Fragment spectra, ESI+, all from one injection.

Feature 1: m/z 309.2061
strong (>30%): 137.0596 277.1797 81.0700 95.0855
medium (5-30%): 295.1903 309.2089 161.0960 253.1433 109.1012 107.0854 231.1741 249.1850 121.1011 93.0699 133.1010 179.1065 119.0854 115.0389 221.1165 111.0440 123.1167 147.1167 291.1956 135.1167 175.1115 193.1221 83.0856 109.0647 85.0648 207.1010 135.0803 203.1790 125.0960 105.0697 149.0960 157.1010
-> Ion formula C18H29O4+; adduct and structure open. Estimated probability 0.98. tR 10.1 min.
Peak assignments: 81.0700 C6H9+; 83.0856 C6H11+; 85.0648 C5H9O+; 93.0699 C7H9+; 95.0855 C7H11+; 105.0697 C8H9+; 107.0854 C8H11+; 109.0647 C7H9O+; 109.1012 C8H13+; 111.0440 C6H7O2+ (C12H22O2 lost); 115.0389 C5H7O3+ (C13H22O lost); 119.0854 C9H11+ (C9H18O4 lost); 121.1011 C9H13+ (C9H16O4 lost); 123.1167 C9H15+ (C9H14O4 lost); 125.0960 C8H13O+ (C10H16O3 lost); 133.1010 C10H13+ (C8H16O4 lost); 135.0803 C9H11O+ (C9H18O3 lost); 135.1167 C10H15+ (C8H14O4 lost); 137.0596 C8H9O2+ (C10H20O2 lost); 147.1167 C11H15+ (C7H14O4 lost); 149.0960 C10H13O+ (C8H16O3 lost); 157.1010 C12H13+ (C6H16O4 lost); 161.0960 C11H13O+ (C7H16O3 lost); 175.1115 C12H15O+ (C6H14O3 lost); 179.1065 C11H15O2+ (C7H14O2 lost); 193.1221 C12H17O2+ (C6H12O2 lost); 203.1790 C15H23+ (C3H6O4 lost); 207.1010 C12H15O3+ (C6H14O lost); 221.1165 C13H17O3+ (C5H12O lost); 231.1741 C16H23O+ (C2H6O3 lost); 249.1850 C16H25O2+ (C2H4O2 lost); 253.1433 C14H21O4+ (C4H8 lost); 277.1797 C17H25O3+ (CH4O lost); 291.1956 C18H27O3+ (H2O lost); 295.1903 C17H27O4+ (CH2 lost); 309.2089 precursor

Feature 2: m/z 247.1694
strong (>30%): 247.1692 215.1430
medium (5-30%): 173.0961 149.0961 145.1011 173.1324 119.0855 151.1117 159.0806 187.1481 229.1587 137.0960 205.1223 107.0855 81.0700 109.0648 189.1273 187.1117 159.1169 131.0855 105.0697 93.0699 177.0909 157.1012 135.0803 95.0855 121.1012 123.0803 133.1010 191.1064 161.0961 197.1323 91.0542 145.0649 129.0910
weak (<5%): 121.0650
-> Ion formula C16H23O2+; adduct and structure open. Estimated probability 1.00. tR 10.1 min.
Peak assignments: 81.0700 C6H9+ (C10H14O2 lost); 91.0542 C7H7+ (C9H16O2 lost); 93.0699 C7H9+ (C9H14O2 lost); 95.0855 C7H11+ (C9H12O2 lost); 105.0697 C8H9+ (C8H14O2 lost); 107.0855 C8H11+ (C8H12O2 lost); 109.0648 C7H9O+ (C9H14O lost); 119.0855 C9H11+ (C7H12O2 lost); 121.0650 C8H9O+ (C8H14O lost); 121.1012 C9H13+ (C7H10O2 lost); 123.0803 C8H11O+ (C8H12O lost); 129.0910 C7H13O2+ (C9H10 lost); 131.0855 C10H11+ (C6H12O2 lost); 133.1010 C10H13+ (C6H10O2 lost); 135.0803 C9H11O+ (C7H12O lost); 137.0960 C9H13O+ (C7H10O lost); 145.0649 C10H9O+ (C6H14O lost); 145.1011 C11H13+ (C5H10O2 lost); 149.0961 C10H13O+ (C6H10O lost); 151.1117 C10H15O+ (C6H8O lost); 157.1012 C12H13+ (C4H10O2 lost); 159.0806 C11H11O+ (C5H12O lost); 159.1169 C12H15+ (C4H8O2 lost); 161.0961 C11H13O+ (C5H10O lost); 173.0961 C12H13O+ (C4H10O lost); 173.1324 C13H17+ (C3H6O2 lost); 177.0909 C11H13O2+ (C5H10 lost); 187.1117 C13H15O+ (C3H8O lost); 187.1481 C14H19+ (C2H4O2 lost); 189.1273 C13H17O+ (C3H6O lost); 191.1064 C12H15O2+ (C4H8 lost); 197.1323 C15H17+ (CH6O2 lost); 205.1223 C13H17O2+ (C3H6 lost); 215.1430 C15H19O+ (CH4O lost); 229.1587 C16H21O+ (H2O lost); 247.1692 precursor

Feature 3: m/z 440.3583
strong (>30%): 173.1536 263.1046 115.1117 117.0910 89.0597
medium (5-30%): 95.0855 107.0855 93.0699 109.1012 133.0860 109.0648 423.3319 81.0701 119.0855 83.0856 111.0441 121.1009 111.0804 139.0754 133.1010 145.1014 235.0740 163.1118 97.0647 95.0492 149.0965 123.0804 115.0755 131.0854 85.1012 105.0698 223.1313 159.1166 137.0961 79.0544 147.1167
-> Ion C22H50NO7+, likely [M+NH4]+ of C22H46O7; structure open. Likely class: Organooxygen compounds. Estimated probability 0.92. tR 10.1 min.
Peak assignments: 79.0544 C6H7+; 81.0701 C6H9+; 83.0856 C6H11+; 85.1012 C6H13+; 89.0597 C4H9O2+; 93.0699 C7H9+; 95.0492 C6H7O+; 95.0855 C7H11+; 97.0647 C6H9O+; 105.0698 C8H9+; 107.0855 C8H11+; 109.0648 C7H9O+; 109.1012 C8H13+; 111.0441 C6H7O2+; 111.0804 C7H11O+; 115.0755 C6H11O2+; 115.1117 C7H15O+; 117.0910 C6H13O2+; 119.0855 C9H11+; 121.1009 C9H13+; 123.0804 C8H11O+; 131.0854 C10H11+; 133.0860 C6H13O3+; 133.1010 C10H13+; 137.0961 C9H13O+; 139.0754 C8H11O2+; 145.1014 C11H13+; 147.1167 C11H15+; 149.0965 C10H13O+; 159.1166 C12H15+; 163.1118 C11H15O+; 173.1536 C10H21O2+; 423.3319 C22H47O7+ (NH3 lost)
Possible structures for C22H46O7 [M+NH4]+ (probability): CCCCOCC(C)OCC(C)OCC(C)OCC(C)OCC(C)OCC(C)O, p=0.23; CCCCOC(C)COC(C)COC(C)COC(C)COC(C)COC(C)CO, p=0.07; none of these, p=0.70

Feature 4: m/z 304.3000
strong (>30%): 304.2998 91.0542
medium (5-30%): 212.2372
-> Ion formula C21H38N+; adduct and structure open. Likely class: Benzene and substituted derivatives. Estimated probability 1.00. tR 10.1 min.
Peak assignments: 91.0542 C7H7+; 212.2372 C14H30N+ (C7H8 lost); 304.2998 precursor

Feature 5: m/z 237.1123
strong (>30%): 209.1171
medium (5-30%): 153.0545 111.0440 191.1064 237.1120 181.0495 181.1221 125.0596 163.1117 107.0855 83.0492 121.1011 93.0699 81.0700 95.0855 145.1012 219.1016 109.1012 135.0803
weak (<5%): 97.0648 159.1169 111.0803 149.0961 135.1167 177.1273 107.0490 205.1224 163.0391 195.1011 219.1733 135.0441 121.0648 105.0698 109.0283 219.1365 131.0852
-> Ion formula C13H17O4+; adduct and structure open. Estimated probability 0.99. tR 10.1 min.
Peak assignments: 81.0700 C6H9+ (C7H8O4 lost); 83.0492 C5H7O+ (C8H10O3 lost); 93.0699 C7H9+ (C6H8O4 lost); 95.0855 C7H11+ (C6H6O4 lost); 97.0648 C6H9O+ (C7H8O3 lost); 107.0855 C8H11+ (C5H6O4 lost); 109.1012 C8H13+ (C5H4O4 lost); 111.0440 C6H7O2+ (C7H10O2 lost); 111.0803 C7H11O+ (C6H6O3 lost); 121.1011 C9H13+ (C4H4O4 lost); 125.0596 C7H9O2+ (C6H8O2 lost); 135.0803 C9H11O+ (C4H6O3 lost); 135.1167 C10H15+ (C3H2O4 lost); 145.1012 C11H13+ (C2H4O4 lost); 149.0961 C10H13O+ (C3H4O3 lost); 153.0545 C8H9O3+ (C5H8O lost); 159.1169 C12H15+ (CH2O4 lost); 163.1117 C11H15O+ (C2H2O3 lost); 181.0495 C9H9O4+ (C4H8 lost); 181.1221 C11H17O2+ (C2O2 lost); 191.1064 C12H15O2+ (CH2O2 lost); 209.1171 C12H17O3+ (CO lost); 219.1016 C13H15O3+ (H2O lost); 237.1120 precursor

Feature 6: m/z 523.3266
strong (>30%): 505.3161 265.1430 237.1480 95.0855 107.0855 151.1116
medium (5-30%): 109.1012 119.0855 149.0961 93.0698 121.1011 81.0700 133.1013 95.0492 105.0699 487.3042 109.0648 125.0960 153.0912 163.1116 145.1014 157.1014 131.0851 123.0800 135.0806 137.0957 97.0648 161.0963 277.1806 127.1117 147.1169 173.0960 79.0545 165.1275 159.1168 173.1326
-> Ion formula C29H47O8+; adduct and structure open. Estimated probability 0.99. tR 10.1 min.
Peak assignments: 79.0545 C6H7+; 81.0700 C6H9+; 93.0698 C7H9+; 95.0492 C6H7O+; 95.0855 C7H11+; 97.0648 C6H9O+; 105.0699 C8H9+; 107.0855 C8H11+; 109.0648 C7H9O+; 109.1012 C8H13+; 119.0855 C9H11+; 121.1011 C9H13+; 123.0800 C8H11O+; 125.0960 C8H13O+; 127.1117 C8H15O+; 131.0851 C10H11+; 133.1013 C10H13+; 135.0806 C9H11O+; 137.0957 C9H13O+; 145.1014 C11H13+; 147.1169 C11H15+; 149.0961 C10H13O+; 151.1116 C10H15O+; 153.0912 C9H13O2+; 157.1014 C12H13+; 159.1168 C12H15+; 161.0963 C11H13O+; 163.1116 C11H15O+; 165.1275 C11H17O+; 173.0960 C12H13O+; 173.1326 C13H17+; 237.1480 C14H21O3+; 265.1430 C15H21O4+; 277.1806 C17H25O3+; 487.3042 C29H43O6+ (2 H2O lost); 505.3161 C29H45O7+ (H2O lost)

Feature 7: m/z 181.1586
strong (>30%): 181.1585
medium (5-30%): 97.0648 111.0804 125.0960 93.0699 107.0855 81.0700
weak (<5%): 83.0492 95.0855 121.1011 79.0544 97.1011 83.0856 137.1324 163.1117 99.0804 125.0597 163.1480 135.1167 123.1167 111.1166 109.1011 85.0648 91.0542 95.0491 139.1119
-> Ion formula C12H21O+; adduct and structure open. Estimated probability 1.00. tR 10.1 min.
Peak assignments: 79.0544 C6H7+ (C6H14O lost); 81.0700 C6H9+ (C6H12O lost); 83.0492 C5H7O+ (C7H14 lost); 83.0856 C6H11+ (C6H10O lost); 85.0648 C5H9O+ (C7H12 lost); 91.0542 C7H7+ (C5H14O lost); 93.0699 C7H9+ (C5H12O lost); 95.0491 C6H7O+ (C6H14 lost); 95.0855 C7H11+ (C5H10O lost); 97.0648 C6H9O+ (C6H12 lost); 97.1011 C7H13+ (C5H8O lost); 99.0804 C6H11O+ (C6H10 lost); 107.0855 C8H11+ (C4H10O lost); 109.1011 C8H13+ (C4H8O lost); 111.0804 C7H11O+ (C5H10 lost); 111.1166 C8H15+ (C4H6O lost); 121.1011 C9H13+ (C3H8O lost); 123.1167 C9H15+ (C3H6O lost); 125.0960 C8H13O+ (C4H8 lost); 135.1167 C10H15+ (C2H6O lost); 137.1324 C10H17+ (C2H4O lost); 139.1119 C9H15O+ (C3H6 lost); 163.1480 C12H19+ (H2O lost); 181.1585 precursor

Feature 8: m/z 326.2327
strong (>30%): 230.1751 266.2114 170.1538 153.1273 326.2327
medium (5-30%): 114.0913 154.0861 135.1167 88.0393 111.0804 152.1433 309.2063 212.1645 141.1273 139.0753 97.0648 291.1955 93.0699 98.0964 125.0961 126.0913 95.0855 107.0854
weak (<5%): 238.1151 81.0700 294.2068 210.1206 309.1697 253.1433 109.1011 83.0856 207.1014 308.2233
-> Ion formula C18H32NO4+; adduct and structure open. Estimated probability 0.99. tR 10.1 min.
Peak assignments: 81.0700 C6H9+; 88.0393 C3H6NO2+; 93.0699 C7H9+; 95.0855 C7H11+; 97.0648 C6H9O+; 98.0964 C6H12N+; 107.0854 C8H11+; 111.0804 C7H11O+; 114.0913 C6H12NO+; 125.0961 C8H13O+; 126.0913 C7H12NO+; 135.1167 C10H15+ (C8H17NO4 lost); 139.0753 C8H11O2+ (C10H21NO2 lost); 141.1273 C9H17O+ (C9H15NO3 lost); 152.1433 C10H18N+ (C8H14O4 lost); 153.1273 C10H17O+ (C8H15NO3 lost); 154.0861 C8H12NO2+ (C10H20O2 lost); 170.1538 C10H20NO+ (C8H12O3 lost); 212.1645 C12H22NO2+ (C6H10O2 lost); 230.1751 C12H24NO3+ (C6H8O lost); 266.2114 C16H28NO2+ (C2H4O2 lost); 291.1955 C18H27O3+ (H2O + NH3 lost); 294.2068 C17H28NO3+ (CH4O lost); 309.2063 C18H29O4+ (NH3 lost); 326.2327 precursor

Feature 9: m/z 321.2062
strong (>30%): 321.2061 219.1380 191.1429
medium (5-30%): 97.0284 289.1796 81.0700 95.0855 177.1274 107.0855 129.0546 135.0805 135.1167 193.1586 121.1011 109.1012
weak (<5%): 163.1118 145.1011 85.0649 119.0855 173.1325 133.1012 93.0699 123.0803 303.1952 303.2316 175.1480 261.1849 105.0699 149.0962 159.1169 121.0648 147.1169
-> Ion C19H29O4+, likely [M+H]+ of C19H28O4; structure open. Estimated probability 0.73. tR 10.2 min.
Peak assignments: 81.0700 C6H9+; 85.0649 C5H9O+; 93.0699 C7H9+; 95.0855 C7H11+; 97.0284 C5H5O2+; 107.0855 C8H11+; 109.1012 C8H13+; 119.0855 C9H11+; 121.1011 C9H13+; 123.0803 C8H11O+ (C11H18O3 lost); 129.0546 C6H9O3+ (C13H20O lost); 133.1012 C10H13+ (C9H16O4 lost); 135.0805 C9H11O+ (C10H18O3 lost); 135.1167 C10H15+ (C9H14O4 lost); 145.1011 C11H13+ (C8H16O4 lost); 163.1118 C11H15O+ (C8H14O3 lost); 173.1325 C13H17+ (C6H12O4 lost); 177.1274 C12H17O+ (C7H12O3 lost); 191.1429 C13H19O+ (C6H10O3 lost); 193.1586 C13H21O+ (C6H8O3 lost); 219.1380 C14H19O2+ (C5H10O2 lost); 289.1796 C18H25O3+ (CH4O lost); 303.1952 C19H27O3+ (H2O lost); 321.2061 precursor

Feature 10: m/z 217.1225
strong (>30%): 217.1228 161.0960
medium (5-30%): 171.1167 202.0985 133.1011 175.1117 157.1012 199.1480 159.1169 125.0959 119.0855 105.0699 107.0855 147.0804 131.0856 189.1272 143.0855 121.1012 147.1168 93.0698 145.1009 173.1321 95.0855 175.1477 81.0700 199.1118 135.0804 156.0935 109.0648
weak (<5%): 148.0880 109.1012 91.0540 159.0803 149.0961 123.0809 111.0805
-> Ion formula C14H17O2+; adduct and structure open. Estimated probability 1.00. tR 10.2 min.
Peak assignments: 81.0700 C6H9+ (C8H8O2 lost); 91.0540 C7H7+ (C7H10O2 lost); 93.0698 C7H9+ (C7H8O2 lost); 95.0855 C7H11+ (C7H6O2 lost); 105.0699 C8H9+ (C6H8O2 lost); 107.0855 C8H11+ (C6H6O2 lost); 109.0648 C7H9O+ (C7H8O lost); 109.1012 C8H13+ (C6H4O2 lost); 111.0805 C7H11O+ (C7H6O lost); 119.0855 C9H11+ (C5H6O2 lost); 121.1012 C9H13+ (C5H4O2 lost); 123.0809 C8H11O+ (C6H6O lost); 125.0959 C8H13O+ (C6H4O lost); 131.0856 C10H11+ (C4H6O2 lost); 133.1011 C10H13+ (C4H4O2 lost); 135.0804 C9H11O+ (C5H6O lost); 143.0855 C11H11+ (C3H6O2 lost); 145.1009 C11H13+ (C3H4O2 lost); 147.0804 C10H11O+ (C4H6O lost); 147.1168 C11H15+ (C3H2O2 lost); 149.0961 C10H13O+ (C4H4O lost); 156.0935 C12H12+•; 157.1012 C12H13+ (C2H4O2 lost); 159.0803 C11H11O+ (C3H6O lost); 159.1169 C12H15+ (C2H2O2 lost); 161.0960 C11H13O+ (C3H4O lost); 171.1167 C13H15+ (CH2O2 lost); 173.1321 C13H17+ (CO2 lost); 175.1117 C12H15O+ (C2H2O lost); 189.1272 C13H17O+ (CO lost); 199.1118 C14H15O+ (H2O lost); 202.0985 C13H14O2+•; 217.1228 precursor

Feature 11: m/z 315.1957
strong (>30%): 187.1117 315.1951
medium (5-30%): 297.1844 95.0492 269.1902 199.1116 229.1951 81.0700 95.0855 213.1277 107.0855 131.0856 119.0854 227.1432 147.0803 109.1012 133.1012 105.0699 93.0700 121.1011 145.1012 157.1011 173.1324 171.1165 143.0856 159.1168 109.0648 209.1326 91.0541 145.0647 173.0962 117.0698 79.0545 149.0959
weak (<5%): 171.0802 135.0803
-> Ion formula C20H27O3+; adduct and structure open. Estimated probability 1.00. tR 10.2 min.
Peak assignments: 79.0545 C6H7+; 81.0700 C6H9+; 91.0541 C7H7+; 93.0700 C7H9+; 95.0492 C6H7O+; 95.0855 C7H11+; 105.0699 C8H9+; 107.0855 C8H11+; 109.0648 C7H9O+; 109.1012 C8H13+; 117.0698 C9H9+ (C11H18O3 lost); 119.0854 C9H11+ (C11H16O3 lost); 121.1011 C9H13+ (C11H14O3 lost); 131.0856 C10H11+ (C10H16O3 lost); 133.1012 C10H13+ (C10H14O3 lost); 135.0803 C9H11O+ (C11H16O2 lost); 143.0856 C11H11+ (C9H16O3 lost); 145.0647 C10H9O+ (C10H18O2 lost); 145.1012 C11H13+ (C9H14O3 lost); 147.0803 C10H11O+ (C10H16O2 lost); 149.0959 C10H13O+ (C10H14O2 lost); 157.1011 C12H13+ (C8H14O3 lost); 159.1168 C12H15+ (C8H12O3 lost); 171.0802 C12H11O+ (C8H16O2 lost); 171.1165 C13H15+ (C7H12O3 lost); 173.0962 C12H13O+ (C8H14O2 lost); 173.1324 C13H17+ (C7H10O3 lost); 187.1117 C13H15O+ (C7H12O2 lost); 199.1116 C14H15O+ (C6H12O2 lost); 209.1326 C16H17+ (C4H10O3 lost); 213.1277 C15H17O+ (C5H10O2 lost); 227.1432 C16H19O+ (C4H8O2 lost); 229.1951 C17H25+ (C3H2O3 lost); 269.1902 C19H25O+ (CH2O2 lost); 297.1844 C20H25O2+ (H2O lost); 315.1951 precursor

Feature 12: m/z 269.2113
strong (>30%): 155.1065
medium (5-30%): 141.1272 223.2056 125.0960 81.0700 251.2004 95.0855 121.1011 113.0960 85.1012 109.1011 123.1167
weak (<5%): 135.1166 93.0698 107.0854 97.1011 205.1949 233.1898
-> Ion formula C16H29O3+; adduct and structure open. Estimated probability 0.99. tR 10.2 min.
Peak assignments: 81.0700 C6H9+ (C10H20O3 lost); 85.1012 C6H13+ (C10H16O3 lost); 93.0698 C7H9+ (C9H20O3 lost); 95.0855 C7H11+ (C9H18O3 lost); 107.0854 C8H11+ (C8H18O3 lost); 109.1011 C8H13+ (C8H16O3 lost); 113.0960 C7H13O+ (C9H16O2 lost); 121.1011 C9H13+ (C7H16O3 lost); 123.1167 C9H15+ (C7H14O3 lost); 125.0960 C8H13O+ (C8H16O2 lost); 135.1166 C10H15+ (C6H14O3 lost); 141.1272 C9H17O+ (C7H12O2 lost); 155.1065 C9H15O2+ (C7H14O lost); 223.2056 C15H27O+ (CH2O2 lost); 251.2004 C16H27O2+ (H2O lost)

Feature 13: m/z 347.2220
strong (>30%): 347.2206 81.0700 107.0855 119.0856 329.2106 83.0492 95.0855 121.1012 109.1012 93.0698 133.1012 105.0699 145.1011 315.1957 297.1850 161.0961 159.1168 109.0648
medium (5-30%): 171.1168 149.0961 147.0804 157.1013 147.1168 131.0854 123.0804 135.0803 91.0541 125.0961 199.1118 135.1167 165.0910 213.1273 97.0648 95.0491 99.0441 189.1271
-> Ion formula C21H31O4+; adduct and structure open. Estimated probability 1.00. tR 10.2 min.
Peak assignments: 81.0700 C6H9+; 83.0492 C5H7O+; 91.0541 C7H7+; 93.0698 C7H9+; 95.0491 C6H7O+; 95.0855 C7H11+; 97.0648 C6H9O+; 99.0441 C5H7O2+; 105.0699 C8H9+; 107.0855 C8H11+; 109.0648 C7H9O+; 109.1012 C8H13+; 119.0856 C9H11+; 121.1012 C9H13+; 123.0804 C8H11O+; 125.0961 C8H13O+; 131.0854 C10H11+; 133.1012 C10H13+; 135.0803 C9H11O+; 135.1167 C10H15+; 145.1011 C11H13+; 147.0804 C10H11O+; 147.1168 C11H15+; 149.0961 C10H13O+ (C11H18O3 lost); 157.1013 C12H13+ (C9H18O4 lost); 159.1168 C12H15+ (C9H16O4 lost); 161.0961 C11H13O+ (C10H18O3 lost); 165.0910 C10H13O2+ (C11H18O2 lost); 171.1168 C13H15+ (C8H16O4 lost); 189.1271 C13H17O+ (C8H14O3 lost); 199.1118 C14H15O+ (C7H16O3 lost); 213.1273 C15H17O+ (C6H14O3 lost); 297.1850 C20H25O2+ (CH6O2 lost); 315.1957 C20H27O3+ (CH4O lost); 329.2106 C21H29O3+ (H2O lost); 347.2206 precursor

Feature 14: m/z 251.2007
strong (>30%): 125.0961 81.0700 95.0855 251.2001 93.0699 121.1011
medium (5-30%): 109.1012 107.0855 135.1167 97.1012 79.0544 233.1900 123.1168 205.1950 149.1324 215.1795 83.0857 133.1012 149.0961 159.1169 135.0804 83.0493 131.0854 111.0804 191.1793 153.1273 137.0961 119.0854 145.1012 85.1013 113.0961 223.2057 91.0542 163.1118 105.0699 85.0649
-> Ion formula C16H27O2+; adduct and structure open. Estimated probability 1.00. tR 10.2 min.
Peak assignments: 79.0544 C6H7+ (C10H20O2 lost); 81.0700 C6H9+ (C10H18O2 lost); 83.0493 C5H7O+ (C11H20O lost); 83.0857 C6H11+ (C10H16O2 lost); 85.0649 C5H9O+ (C11H18O lost); 85.1013 C6H13+ (C10H14O2 lost); 91.0542 C7H7+ (C9H20O2 lost); 93.0699 C7H9+ (C9H18O2 lost); 95.0855 C7H11+ (C9H16O2 lost); 97.1012 C7H13+ (C9H14O2 lost); 105.0699 C8H9+ (C8H18O2 lost); 107.0855 C8H11+ (C8H16O2 lost); 109.1012 C8H13+ (C8H14O2 lost); 111.0804 C7H11O+ (C9H16O lost); 113.0961 C7H13O+ (C9H14O lost); 119.0854 C9H11+ (C7H16O2 lost); 121.1011 C9H13+ (C7H14O2 lost); 123.1168 C9H15+ (C7H12O2 lost); 125.0961 C8H13O+ (C8H14O lost); 131.0854 C10H11+ (C6H16O2 lost); 133.1012 C10H13+ (C6H14O2 lost); 135.0804 C9H11O+ (C7H16O lost); 135.1167 C10H15+ (C6H12O2 lost); 137.0961 C9H13O+ (C7H14O lost); 149.0961 C10H13O+ (C6H14O lost); 149.1324 C11H17+ (C5H10O2 lost); 153.1273 C10H17O+ (C6H10O lost); 163.1118 C11H15O+ (C5H12O lost); 191.1793 C14H23+ (C2H4O2 lost); 205.1950 C15H25+ (CH2O2 lost); 215.1795 C16H23+ (2 H2O lost); 223.2057 C15H27O+ (CO lost); 233.1900 C16H25O+ (H2O lost); 251.2001 precursor

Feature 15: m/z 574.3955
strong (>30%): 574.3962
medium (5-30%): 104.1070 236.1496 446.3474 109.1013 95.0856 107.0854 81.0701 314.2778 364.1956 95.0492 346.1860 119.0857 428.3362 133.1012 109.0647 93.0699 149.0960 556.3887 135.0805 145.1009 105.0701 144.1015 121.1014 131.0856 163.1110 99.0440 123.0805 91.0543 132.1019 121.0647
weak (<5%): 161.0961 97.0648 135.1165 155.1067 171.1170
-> Best ion formula, uncertain: C30H56NO9+. Estimated probability 0.82. tR 10.2 min.
Peak assignments: 81.0701 C6H9+; 91.0543 C7H7+; 93.0699 C7H9+; 95.0492 C6H7O+; 95.0856 C7H11+; 97.0648 C6H9O+; 99.0440 C5H7O2+; 104.1070 C5H14NO+; 105.0701 C8H9+; 107.0854 C8H11+; 109.0647 C7H9O+; 109.1013 C8H13+; 119.0857 C9H11+; 121.0647 C8H9O+; 121.1014 C9H13+; 123.0805 C8H11O+; 131.0856 C10H11+; 132.1019 C6H14NO2+; 133.1012 C10H13+; 135.0805 C9H11O+; 135.1165 C10H15+; 144.1015 C7H14NO2+; 145.1009 C11H13+; 149.0960 C10H13O+; 155.1067 C9H15O2+; 161.0961 C11H13O+; 163.1110 C11H15O+; 171.1170 C13H15+; 236.1496 C10H22NO5+; 346.1860 C16H28NO7+; 364.1956 C16H30NO8+; 428.3362 C24H46NO5+ (C6H10O4 lost); 446.3474 C24H48NO6+ (C6H8O3 lost); 574.3962 precursor

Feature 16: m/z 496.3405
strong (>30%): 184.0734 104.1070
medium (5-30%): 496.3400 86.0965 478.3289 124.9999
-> lysophosphatidylcholine; LPC 16:0; C24H50NO7P; [M+H]+. The spectrum gives chain length, not branching or attachment site. tR 10.2 min.
Peak assignments: 86.0965 C5H12N+; 104.1070 C5H14NO+; 124.9999 C2H6O4P+; 184.0734 C5H15NO4P+; 478.3289 C24H49NO6P+ (H2O lost); 496.3400 precursor

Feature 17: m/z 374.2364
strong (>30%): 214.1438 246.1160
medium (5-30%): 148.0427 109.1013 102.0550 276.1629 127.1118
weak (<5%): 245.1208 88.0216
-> Ion C19H36NO4S+, likely [M+H]+ of C19H35NO4S; structure open. Estimated probability 0.74. tR 10.3 min.
Peak assignments: 102.0550 C4H8NO2+; 109.1013 C8H13+; 127.1118 C8H15O+; 148.0427 C5H10NO2S+; 214.1438 C11H20NO3+ (C8H16OS lost); 245.1208 C12H21O3S+ (C7H15NO lost); 246.1160 C11H20NO3S+ (C8H16O lost); 276.1629 C13H26NO3S+ (C6H10O lost)

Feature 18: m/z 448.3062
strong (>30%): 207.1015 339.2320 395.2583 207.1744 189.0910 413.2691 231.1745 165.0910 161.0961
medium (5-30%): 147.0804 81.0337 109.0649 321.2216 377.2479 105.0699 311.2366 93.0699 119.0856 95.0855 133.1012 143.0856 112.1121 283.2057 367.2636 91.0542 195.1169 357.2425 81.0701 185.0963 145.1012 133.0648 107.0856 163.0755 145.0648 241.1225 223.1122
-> Ion formula C26H42NO5+; adduct and structure open. Estimated probability 1.00. tR 10.3 min.
Peak assignments: 81.0337 C5H5O+; 81.0701 C6H9+; 91.0542 C7H7+; 93.0699 C7H9+; 95.0855 C7H11+; 105.0699 C8H9+; 107.0856 C8H11+; 109.0649 C7H9O+; 119.0856 C9H11+; 133.0648 C9H9O+; 133.1012 C10H13+; 143.0856 C11H11+; 145.0648 C10H9O+; 145.1012 C11H13+; 147.0804 C10H11O+; 161.0961 C11H13O+; 163.0755 C10H11O2+; 165.0910 C10H13O2+; 185.0963 C13H13O+; 189.0910 C12H13O2+; 195.1169 C15H15+; 207.1015 C12H15O3+; 207.1744 C14H23O+; 223.1122 C16H15O+; 231.1745 C16H23O+; 241.1225 C16H17O2+; 283.2057 C20H27O+ (C6H15NO4 lost); 311.2366 C22H31O+ (C4H11NO4 lost); 321.2216 C23H29O+ (C3H13NO4 lost); 339.2320 C23H31O2+ (C3H11NO3 lost); 357.2425 C23H33O3+ (C3H9NO2 lost); 367.2636 C25H35O2+ (CH7NO3 lost); 377.2479 C26H33O2+ (H9NO3 lost); 395.2583 C26H35O3+ (2 H2O + NH3 lost); 413.2691 C26H37O4+ (H2O + NH3 lost)

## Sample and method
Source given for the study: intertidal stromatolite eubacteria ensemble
MS platform: Q Exactive
Run details: site: S9; setting: marine water; extract: methanol (100%); material: pool water (dissolved organic matter); method: C18 reverse phase, positive ESI, Q Exactive
Study: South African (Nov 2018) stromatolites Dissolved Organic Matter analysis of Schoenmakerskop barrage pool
